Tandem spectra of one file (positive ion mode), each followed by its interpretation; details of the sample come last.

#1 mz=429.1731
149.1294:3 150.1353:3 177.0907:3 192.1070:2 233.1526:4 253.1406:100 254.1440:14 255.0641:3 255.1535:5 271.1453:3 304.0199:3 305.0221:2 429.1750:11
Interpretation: The ion is C18H30NaO10+. Confidence 0.98. Retention time: 213 s.
Peak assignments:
- 255.1535 C12H24NaO4+
- 429.1750 C18H30NaO10+ (precursor)

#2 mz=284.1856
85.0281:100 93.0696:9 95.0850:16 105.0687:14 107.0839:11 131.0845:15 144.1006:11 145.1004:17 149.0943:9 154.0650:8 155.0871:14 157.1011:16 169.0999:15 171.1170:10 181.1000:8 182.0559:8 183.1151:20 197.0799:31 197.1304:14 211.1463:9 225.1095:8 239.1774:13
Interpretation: Lipid: CAR 8:2 (C15H25NO4, [M+H]+). Retention time: 192 s.
Peak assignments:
- 85.0281 C4H5O2+
- 93.0696 C7H9+
- 95.0850 C7H11+
- 105.0687 C8H9+
- 107.0839 C8H11+
- 131.0845 C10H11+
- 144.1006 C7H14NO2+
- 145.1004 C11H13+
- 149.0943 C10H13O+
- 154.0650 C11H8N+
- 157.1011 C12H13+
- 169.0999 C13H13+
- 181.1000 C14H13+
- 183.1151 C14H15+
- 197.0799 C10H13O4+
- 225.1095 C12H17O4+

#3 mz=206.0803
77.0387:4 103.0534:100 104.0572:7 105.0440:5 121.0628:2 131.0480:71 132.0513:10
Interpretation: The ion is C11H12NO3+. Class: Cinnamic acids and derivatives. Confidence 0.92. Retention time: 195 s.
Peak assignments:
- 77.0387 C6H5+
- 103.0534 C8H7+
- 131.0480 C9H7O+

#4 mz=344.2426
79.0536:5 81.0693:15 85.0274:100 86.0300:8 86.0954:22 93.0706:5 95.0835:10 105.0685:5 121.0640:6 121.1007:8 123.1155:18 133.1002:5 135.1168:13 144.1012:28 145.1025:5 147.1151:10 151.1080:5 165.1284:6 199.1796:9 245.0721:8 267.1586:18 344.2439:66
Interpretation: Lipid: CAR 11:1;O (C18H33NO5, [M+H]+). Retention time: 207 s.
Peak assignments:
- 79.0536 C6H7+
- 81.0693 C6H9+
- 85.0274 C4H5O2+
- 86.0954 C5H12N+
- 105.0685 C8H9+
- 121.0640 C8H9O+
- 121.1007 C9H13+
- 123.1155 C9H15+
- 133.1002 C10H13+
- 135.1168 C10H15+
- 144.1012 C7H14NO2+
- 147.1151 C11H15+
- 267.1586 C15H23O4+
- 344.2439 C18H34NO5+ (precursor)

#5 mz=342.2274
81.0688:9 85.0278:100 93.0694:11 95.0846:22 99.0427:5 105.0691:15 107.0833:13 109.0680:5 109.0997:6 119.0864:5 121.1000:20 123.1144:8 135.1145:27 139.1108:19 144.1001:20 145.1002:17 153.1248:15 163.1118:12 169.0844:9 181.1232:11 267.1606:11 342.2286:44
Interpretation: Level 3: CAR 11:2;O | C18H31NO5 | [M+H]+. Retention time: 205 s.
Peak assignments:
- 81.0688 C6H9+
- 85.0278 C4H5O2+
- 93.0694 C7H9+
- 95.0846 C7H11+
- 99.0427 C5H7O2+
- 105.0691 C8H9+
- 109.0997 C8H13+
- 121.1000 C9H13+
- 139.1108 C9H15O+
- 144.1001 C7H14NO2+
- 145.1002 C11H13+
- 169.0844 C9H13O3+
- 342.2286 C18H32NO5+ (precursor)

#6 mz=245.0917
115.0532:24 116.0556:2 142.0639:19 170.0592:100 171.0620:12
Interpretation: Ion C13H13N2O3+, likely [M+H]+ of C13H12N2O3; structure open. Class: Carboxylic acids and derivatives. Confidence 1.00. Retention time: 197 s.
Peak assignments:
- 115.0532 C9H7+
- 142.0639 C10H8N+
- 170.0592 C11H8NO+
Ranked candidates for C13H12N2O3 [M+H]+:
- Indolyl-3-acryloylglycine, O=C(O)CNC(=O)C=Cc1c[nH]c2ccccc12 0.30
- 2-[3-(1H-indol-2-yl)prop-2-enoylamino]acetic acid, O=C(O)CNC(=O)C=Cc1cc2ccccc2[nH]1 0.18
- not listed 0.52

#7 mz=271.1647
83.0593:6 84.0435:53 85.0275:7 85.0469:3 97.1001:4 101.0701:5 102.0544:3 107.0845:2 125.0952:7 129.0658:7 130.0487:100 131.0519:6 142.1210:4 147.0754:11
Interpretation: Ion C13H23N2O4+, likely [M+H]+ of C13H22N2O4; structure open. Class: Carboxylic acids and derivatives. Confidence 0.94. Retention time: 206 s.
Peak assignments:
- 83.0593 C4H7N2+
- 84.0435 C4H6NO+
- 85.0275 C4H5O2+
- 97.1001 C7H13+
- 101.0701 C4H9N2O+
- 125.0952 C8H13O+
- 129.0658 C5H9N2O2+
- 130.0487 C5H8NO3+
- 147.0754 C5H11N2O3+

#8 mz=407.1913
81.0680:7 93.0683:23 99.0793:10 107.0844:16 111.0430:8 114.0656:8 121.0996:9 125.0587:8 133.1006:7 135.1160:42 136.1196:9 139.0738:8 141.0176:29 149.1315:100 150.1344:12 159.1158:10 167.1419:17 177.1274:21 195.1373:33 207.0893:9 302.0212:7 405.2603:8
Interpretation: Ion C18H31O10+, likely [M+H]+ of C18H30O10; structure open. Confidence 0.94. Retention time: 213 s.
Peak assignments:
- 93.0683 C7H9+
- 99.0793 C6H11O+
- 107.0844 C8H11+
- 111.0430 C6H7O2+
- 121.0996 C9H13+
- 125.0587 C7H9O2+
- 133.1006 C10H13+
- 135.1160 C10H15+
- 139.0738 C8H11O2+
- 141.0176 C6H5O4+
- 149.1315 C11H17+
- 159.1158 C12H15+
- 167.1419 C11H19O+
- 177.1274 C12H17O+
- 195.1373 C12H19O2+

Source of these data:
Organism: Homo sapiens
Mass spectrometer: maXis
Run details: material: urine; treatment: shipping simulation
Project: Urine Storage Study 5.16.22
